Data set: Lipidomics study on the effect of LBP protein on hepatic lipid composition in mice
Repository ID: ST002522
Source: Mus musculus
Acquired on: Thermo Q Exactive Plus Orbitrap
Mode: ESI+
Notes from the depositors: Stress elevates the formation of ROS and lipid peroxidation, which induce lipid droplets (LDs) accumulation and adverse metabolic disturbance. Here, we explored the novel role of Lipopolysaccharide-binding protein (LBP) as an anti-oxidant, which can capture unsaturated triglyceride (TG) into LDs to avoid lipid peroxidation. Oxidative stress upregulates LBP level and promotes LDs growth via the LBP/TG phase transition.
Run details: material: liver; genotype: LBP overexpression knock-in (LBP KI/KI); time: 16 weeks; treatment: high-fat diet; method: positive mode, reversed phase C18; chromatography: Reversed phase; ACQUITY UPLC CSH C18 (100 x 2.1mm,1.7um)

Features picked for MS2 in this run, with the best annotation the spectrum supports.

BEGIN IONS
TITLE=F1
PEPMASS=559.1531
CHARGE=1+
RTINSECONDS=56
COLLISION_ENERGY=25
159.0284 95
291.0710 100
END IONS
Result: Ion formula C20H24N8NaO10+; adduct and structure open. This ion alone may not settle the call.

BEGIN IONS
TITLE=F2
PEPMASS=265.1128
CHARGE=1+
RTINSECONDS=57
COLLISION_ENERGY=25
122.0720 100 C6H8N3+
144.0485 28 C6H10NOS+
END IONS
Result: Ion formula C12H17N4OS+; adduct and structure open. Class: Diazines.

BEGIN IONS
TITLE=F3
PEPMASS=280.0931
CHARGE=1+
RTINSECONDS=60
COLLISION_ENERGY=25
86.0974 7 C5H12N+
104.1078 47 C5H14NO+ choline
221.0194 100 C5H11NaO6P+ (*CCOP(=O)([O-])OCC(O)CO)
280.0930 48 precursor
END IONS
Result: Glycero-3-phosphocholine, C[N+](C)(C)CCOP(=O)([O-])OCC(O)CO; C8H20NO6P, [M+Na]+. No standard was run.
Structure candidates for C8H20NO6P [M+Na]+, most likely first: Glycero-3-phosphocholine, C[N+](C)(C)CCOP(=O)([O-])OCC(O)CO (0.98) | something else (0.02)
